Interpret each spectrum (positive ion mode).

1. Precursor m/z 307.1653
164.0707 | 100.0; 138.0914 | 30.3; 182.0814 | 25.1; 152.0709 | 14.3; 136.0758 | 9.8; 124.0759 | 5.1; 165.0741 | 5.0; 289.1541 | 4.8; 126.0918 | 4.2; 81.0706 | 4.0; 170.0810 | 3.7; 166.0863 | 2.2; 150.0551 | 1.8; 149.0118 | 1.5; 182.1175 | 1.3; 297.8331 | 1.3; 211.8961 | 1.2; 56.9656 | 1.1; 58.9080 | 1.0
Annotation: Main product ions: 182.0814 C9H12NO3+, 164.0707 C9H10NO2+, 152.0709 C8H10NO2+, 138.0914 C8H12NO+. The ion is C16H23N2O4+. It comes off at 3.0 min.

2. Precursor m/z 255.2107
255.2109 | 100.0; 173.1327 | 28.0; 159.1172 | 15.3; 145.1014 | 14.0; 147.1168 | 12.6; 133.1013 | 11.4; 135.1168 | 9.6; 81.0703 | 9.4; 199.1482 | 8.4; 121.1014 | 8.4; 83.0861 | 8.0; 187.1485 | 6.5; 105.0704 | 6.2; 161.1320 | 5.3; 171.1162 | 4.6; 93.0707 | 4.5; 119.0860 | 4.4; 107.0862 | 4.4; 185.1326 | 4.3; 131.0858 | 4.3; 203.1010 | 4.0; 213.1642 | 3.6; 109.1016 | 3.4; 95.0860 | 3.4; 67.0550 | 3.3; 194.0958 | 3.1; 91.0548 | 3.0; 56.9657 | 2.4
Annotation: Fragments: 173.1327 C13H17+, 159.1172 C12H15+, 147.1168 C11H15+, 145.1014 C11H13+, 135.1168 C10H15+, 133.1013 C10H13+. The ion is C19H27+. It comes off at 2.9 min.

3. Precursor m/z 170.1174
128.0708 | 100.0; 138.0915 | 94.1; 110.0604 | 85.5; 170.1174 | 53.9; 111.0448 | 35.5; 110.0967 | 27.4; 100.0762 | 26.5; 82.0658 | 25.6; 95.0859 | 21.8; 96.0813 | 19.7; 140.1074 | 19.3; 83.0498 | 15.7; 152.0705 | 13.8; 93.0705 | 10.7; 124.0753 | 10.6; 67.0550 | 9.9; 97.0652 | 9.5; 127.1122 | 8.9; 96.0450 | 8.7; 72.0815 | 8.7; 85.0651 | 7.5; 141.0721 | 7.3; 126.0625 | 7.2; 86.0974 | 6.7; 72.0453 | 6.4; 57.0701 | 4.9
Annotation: The ion is C9H16NO2+. It comes off at 2.6 min.

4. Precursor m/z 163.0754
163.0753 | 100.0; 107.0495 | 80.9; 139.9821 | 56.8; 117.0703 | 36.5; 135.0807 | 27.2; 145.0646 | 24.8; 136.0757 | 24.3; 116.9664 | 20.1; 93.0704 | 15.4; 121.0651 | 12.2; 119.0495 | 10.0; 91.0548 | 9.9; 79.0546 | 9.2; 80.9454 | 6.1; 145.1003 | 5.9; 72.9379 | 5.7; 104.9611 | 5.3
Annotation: Peaks explained: 135.0807 C9H11O+, 117.0703 C9H9+, 107.0495 C7H7O+. The ion is C10H11O2+. It comes off at 2.2 min.

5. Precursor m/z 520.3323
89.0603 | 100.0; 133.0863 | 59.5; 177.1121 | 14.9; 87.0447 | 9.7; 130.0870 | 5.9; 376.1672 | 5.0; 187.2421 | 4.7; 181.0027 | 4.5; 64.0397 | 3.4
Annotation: Peaks explained: 177.1121 C8H17O4+, 133.0863 C6H13O3+, 89.0603 C4H9O2+. undecaethylene glycol, OCCOCCOCCOCCOCCOCCOCCOCCOCCOCCOCCO; C22H46O12, [M+NH4]+. No standard was run. It comes off at 2.9 min.
Candidates for C22H46O12 [M+NH4]+, with the chance of each: 95% undecaethylene glycol, OCCOCCOCCOCCOCCOCCOCCOCCOCCOCCOCCO | 5% other

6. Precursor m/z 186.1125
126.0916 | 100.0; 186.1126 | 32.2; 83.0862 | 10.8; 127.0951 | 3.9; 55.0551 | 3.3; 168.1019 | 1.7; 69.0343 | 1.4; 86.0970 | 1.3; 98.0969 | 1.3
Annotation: Assigned ions: 126.0916 C7H12NO+, 83.0862 C6H11+. The ion is C9H16NO3+. It comes off at 2.6 min.

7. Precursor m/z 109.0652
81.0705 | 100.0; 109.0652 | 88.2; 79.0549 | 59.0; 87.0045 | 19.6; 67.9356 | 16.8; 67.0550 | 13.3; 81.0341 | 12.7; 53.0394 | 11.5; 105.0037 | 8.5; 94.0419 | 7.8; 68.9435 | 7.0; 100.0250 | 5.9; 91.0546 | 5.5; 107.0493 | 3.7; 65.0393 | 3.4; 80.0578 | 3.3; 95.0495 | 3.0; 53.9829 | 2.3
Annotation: Fragments: 81.0705 C6H9+, 79.0549 C6H7+. The ion is C7H9O+. It comes off at 2.1 min.

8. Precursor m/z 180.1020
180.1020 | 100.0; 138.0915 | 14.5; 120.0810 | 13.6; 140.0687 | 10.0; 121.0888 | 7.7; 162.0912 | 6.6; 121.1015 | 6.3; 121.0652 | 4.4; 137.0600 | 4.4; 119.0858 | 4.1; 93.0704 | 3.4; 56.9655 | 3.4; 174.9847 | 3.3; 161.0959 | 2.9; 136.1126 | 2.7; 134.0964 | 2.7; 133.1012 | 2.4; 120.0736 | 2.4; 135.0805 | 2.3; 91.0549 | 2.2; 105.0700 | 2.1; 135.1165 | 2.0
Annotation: Fragments: 162.0912 C10H12NO+, 138.0915 C8H12NO+, 121.1015 C9H13+, 120.0810 C8H10N+. The ion is C10H14NO2+. It comes off at 2.9 min.

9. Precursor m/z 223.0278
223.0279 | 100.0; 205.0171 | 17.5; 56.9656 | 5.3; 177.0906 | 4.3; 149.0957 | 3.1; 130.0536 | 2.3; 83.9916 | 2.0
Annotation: Unknown. It comes off at 2.6 min.

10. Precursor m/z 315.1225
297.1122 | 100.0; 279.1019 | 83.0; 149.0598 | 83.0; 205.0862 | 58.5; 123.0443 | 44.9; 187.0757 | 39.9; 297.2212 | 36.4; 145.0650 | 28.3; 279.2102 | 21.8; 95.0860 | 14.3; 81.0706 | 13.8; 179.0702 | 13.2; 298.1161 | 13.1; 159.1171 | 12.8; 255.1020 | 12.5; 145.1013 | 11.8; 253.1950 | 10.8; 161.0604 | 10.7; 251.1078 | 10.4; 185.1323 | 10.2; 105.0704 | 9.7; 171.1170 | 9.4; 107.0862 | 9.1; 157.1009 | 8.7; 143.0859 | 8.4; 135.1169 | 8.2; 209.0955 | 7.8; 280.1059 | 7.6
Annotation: Assigned ions: 297.1122 C18H17O4+, 279.1019 C18H15O3+, 205.0862 C12H13O3+, 187.0757 C12H11O2+, 149.0598 C9H9O2+, 123.0443 C7H7O2+. Ion C18H19O5+, likely [M+H]+ of C18H18O5; structure open. It comes off at 2.7 min.
Candidates for C18H18O5 [M+H]+, with the chance of each: 14% 4-Hydroxyenterolactone, O=C1OCC(Cc2cccc(O)c2)C1Cc1ccc(O)c(O)c1 | 11% 4'-Hydroxyenterolactone, O=C1OCC(Cc2ccc(O)c(O)c2)C1Cc1cccc(O)c1 | 5% 5-Hydroxyenterolactone, O=C1OCC(Cc2cccc(O)c2)C1Cc1cc(O)cc(O)c1 | 5% 2'-Hydroxyenterolactone, O=C1OCC(Cc2cccc(O)c2O)C1Cc1cccc(O)c1 | 4% 2-Hydroxyenterolactone, O=C1OCC(Cc2cccc(O)c2)C1Cc1cccc(O)c1O | 61% other

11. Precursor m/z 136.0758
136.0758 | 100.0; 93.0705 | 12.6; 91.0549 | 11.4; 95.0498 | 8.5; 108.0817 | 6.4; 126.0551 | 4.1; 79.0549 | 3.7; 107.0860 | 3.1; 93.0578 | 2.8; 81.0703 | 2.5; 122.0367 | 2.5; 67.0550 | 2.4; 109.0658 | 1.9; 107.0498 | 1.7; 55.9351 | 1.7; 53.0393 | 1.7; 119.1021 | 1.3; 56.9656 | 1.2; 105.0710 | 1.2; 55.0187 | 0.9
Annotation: The ion is C8H10NO+. May be an in-source fragment. It comes off at 2.8 min.

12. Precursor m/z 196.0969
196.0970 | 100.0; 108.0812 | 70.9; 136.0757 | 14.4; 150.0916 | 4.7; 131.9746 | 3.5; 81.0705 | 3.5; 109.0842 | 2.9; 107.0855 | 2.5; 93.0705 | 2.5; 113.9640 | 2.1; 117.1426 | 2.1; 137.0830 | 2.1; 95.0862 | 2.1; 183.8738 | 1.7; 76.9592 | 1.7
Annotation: Fragment formulas: 150.0916 C9H12NO+, 136.0757 C8H10NO+, 108.0812 C7H10N+, 81.0705 C6H9+. The ion is C10H14NO3+. It comes off at 2.8 min.

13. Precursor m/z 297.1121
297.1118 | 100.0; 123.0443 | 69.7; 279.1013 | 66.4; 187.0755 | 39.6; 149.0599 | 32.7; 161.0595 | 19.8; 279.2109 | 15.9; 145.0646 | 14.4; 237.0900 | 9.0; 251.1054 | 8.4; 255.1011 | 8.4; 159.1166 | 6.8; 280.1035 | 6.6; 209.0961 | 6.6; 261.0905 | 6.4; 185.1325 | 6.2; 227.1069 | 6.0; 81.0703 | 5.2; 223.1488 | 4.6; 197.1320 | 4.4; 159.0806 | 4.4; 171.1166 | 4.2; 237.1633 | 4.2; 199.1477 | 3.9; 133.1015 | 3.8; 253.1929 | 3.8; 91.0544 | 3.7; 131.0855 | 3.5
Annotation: Fragments: 279.1013 C18H15O3+, 187.0755 C12H11O2+, 161.0595 C10H9O2+, 149.0599 C9H9O2+, 145.0646 C10H9O+, 123.0443 C7H7O2+. The ion is C18H17O4+. Possibly an in-source product of scan 10. It comes off at 2.7 min.

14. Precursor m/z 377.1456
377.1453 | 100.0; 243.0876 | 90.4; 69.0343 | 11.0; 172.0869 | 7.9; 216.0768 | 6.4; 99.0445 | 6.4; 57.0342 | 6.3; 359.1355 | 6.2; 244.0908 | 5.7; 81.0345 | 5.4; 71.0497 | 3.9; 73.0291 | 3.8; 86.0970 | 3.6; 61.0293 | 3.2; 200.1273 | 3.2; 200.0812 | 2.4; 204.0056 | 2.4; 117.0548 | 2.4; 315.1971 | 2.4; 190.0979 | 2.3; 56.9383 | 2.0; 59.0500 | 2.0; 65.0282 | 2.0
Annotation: Riboflavin, C17H20N4O6, [M+H]+, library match (level 2). SMILES Cc1cc2nc3c(O)nc(=O)nc-3n(CC(O)C(O)C(O)CO)c2cc1C. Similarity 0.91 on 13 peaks. It comes off at 2.5 min.

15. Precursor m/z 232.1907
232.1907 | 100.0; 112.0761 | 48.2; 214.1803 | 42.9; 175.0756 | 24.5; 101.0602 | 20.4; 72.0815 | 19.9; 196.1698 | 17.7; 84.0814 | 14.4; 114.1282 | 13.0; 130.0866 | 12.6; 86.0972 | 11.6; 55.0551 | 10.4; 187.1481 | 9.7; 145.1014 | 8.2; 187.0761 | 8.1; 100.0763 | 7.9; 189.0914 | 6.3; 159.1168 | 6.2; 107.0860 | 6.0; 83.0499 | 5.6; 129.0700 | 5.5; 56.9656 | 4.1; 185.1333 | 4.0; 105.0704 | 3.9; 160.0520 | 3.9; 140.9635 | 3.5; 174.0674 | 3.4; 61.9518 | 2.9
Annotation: Peaks explained: 214.1803 C12H24NO2+, 112.0761 C6H10NO+. Ion C12H26NO3+, likely [M+H]+ of C12H25NO3; structure open. It comes off at 2.7 min.

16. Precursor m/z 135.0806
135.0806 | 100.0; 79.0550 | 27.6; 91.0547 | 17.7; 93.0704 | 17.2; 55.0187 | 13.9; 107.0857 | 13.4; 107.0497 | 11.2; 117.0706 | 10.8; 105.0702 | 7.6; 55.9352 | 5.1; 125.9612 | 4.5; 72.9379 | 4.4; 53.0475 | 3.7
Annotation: Assigned ions: 107.0857 C8H11+, 107.0497 C7H7O+, 93.0704 C7H9+, 91.0547 C7H7+, 79.0550 C6H7+, 55.0187 C3H3O+. The ion is C9H11O+. It comes off at 2.2 min.

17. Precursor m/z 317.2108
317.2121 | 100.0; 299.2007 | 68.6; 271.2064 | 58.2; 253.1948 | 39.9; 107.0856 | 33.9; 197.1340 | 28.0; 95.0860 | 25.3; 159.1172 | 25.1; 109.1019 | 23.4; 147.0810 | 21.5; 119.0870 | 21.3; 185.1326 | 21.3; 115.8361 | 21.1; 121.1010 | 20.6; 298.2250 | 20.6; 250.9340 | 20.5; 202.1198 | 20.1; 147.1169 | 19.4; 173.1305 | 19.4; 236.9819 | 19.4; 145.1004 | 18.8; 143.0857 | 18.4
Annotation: The ion is C20H29O3+. It comes off at 3.1 min.

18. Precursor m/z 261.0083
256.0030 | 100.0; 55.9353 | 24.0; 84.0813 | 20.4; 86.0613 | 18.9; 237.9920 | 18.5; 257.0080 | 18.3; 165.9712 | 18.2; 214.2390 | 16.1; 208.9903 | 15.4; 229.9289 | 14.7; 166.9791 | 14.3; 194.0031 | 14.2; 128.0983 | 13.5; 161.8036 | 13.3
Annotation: Unassigned. It comes off at 2.6 min.

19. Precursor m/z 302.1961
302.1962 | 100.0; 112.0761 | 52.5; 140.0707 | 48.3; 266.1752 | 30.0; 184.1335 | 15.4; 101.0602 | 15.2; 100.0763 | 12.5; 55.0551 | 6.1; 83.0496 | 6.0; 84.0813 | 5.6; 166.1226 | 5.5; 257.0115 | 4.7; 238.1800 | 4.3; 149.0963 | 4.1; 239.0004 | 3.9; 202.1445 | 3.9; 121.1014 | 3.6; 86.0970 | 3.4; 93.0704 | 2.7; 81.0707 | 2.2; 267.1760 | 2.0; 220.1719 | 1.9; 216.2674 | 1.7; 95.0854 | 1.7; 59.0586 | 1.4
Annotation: Fragments: 266.1752 C15H24NO3+, 184.1335 C10H18NO2+, 140.0707 C7H10NO2+, 112.0761 C6H10NO+, 101.0602 C5H9O2+, 100.0763 C5H10NO+. Ion C15H28NO5+, likely [M+H]+ of C15H27NO5; structure open. It comes off at 2.6 min.

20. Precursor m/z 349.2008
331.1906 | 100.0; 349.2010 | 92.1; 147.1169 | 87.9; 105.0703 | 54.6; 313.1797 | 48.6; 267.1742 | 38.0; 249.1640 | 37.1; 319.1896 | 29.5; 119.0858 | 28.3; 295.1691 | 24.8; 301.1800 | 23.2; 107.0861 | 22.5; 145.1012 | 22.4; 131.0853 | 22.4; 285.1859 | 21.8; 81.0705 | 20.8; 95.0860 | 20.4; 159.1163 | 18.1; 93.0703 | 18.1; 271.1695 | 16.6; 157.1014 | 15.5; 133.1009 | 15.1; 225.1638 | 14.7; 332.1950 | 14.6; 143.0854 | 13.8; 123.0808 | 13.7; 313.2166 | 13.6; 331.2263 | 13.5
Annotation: Fragment formulas: 331.1906 C20H27O4+, 147.1169 C11H15+. Ion C20H29O5+, likely [M+H]+ of C20H28O5; structure open. It comes off at 3.0 min.

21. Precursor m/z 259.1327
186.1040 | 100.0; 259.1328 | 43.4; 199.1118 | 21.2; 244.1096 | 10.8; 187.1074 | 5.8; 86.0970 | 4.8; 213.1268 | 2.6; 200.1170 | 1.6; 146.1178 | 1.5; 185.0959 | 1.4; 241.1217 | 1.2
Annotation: The ion is C16H19O3+. It comes off at 3.0 min.

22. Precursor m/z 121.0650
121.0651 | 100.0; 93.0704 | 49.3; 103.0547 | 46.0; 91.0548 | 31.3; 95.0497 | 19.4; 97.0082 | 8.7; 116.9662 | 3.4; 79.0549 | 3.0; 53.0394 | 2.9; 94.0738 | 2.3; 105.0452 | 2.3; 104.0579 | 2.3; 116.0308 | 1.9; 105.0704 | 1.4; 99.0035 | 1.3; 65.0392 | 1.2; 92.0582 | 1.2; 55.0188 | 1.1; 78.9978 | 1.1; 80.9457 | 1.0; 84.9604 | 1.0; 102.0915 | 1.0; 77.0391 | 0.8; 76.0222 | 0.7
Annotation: Fragment formulas: 103.0547 C8H7+, 95.0497 C6H7O+, 93.0704 C7H9+, 91.0548 C7H7+, 79.0549 C6H7+, 53.0394 C4H5+. The ion is C8H9O+. It comes off at 2.6 min.

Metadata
Species: Rattus norvegicus
Acquired on: Q Exactive
Preparation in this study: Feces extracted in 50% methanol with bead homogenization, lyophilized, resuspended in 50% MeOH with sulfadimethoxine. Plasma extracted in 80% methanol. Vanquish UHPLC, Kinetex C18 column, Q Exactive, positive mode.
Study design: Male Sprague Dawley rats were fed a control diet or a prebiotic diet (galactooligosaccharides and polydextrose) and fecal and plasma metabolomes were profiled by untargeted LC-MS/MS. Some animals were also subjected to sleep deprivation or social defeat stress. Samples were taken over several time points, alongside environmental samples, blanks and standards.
Sample: time: time point 3; treatment: prebiotic diet (GOS and polydextrose); sleep: sleep deprivation; material: feces; extract: methanol-water methanol-water (1:1); latitude and longitude as deposited: 42.06 N, 87.67 W; strain: Sprague Dawley; method: C18 reverse phase, positive mode, Q Exactive
Project: ONR Primary - Stool and Plasma
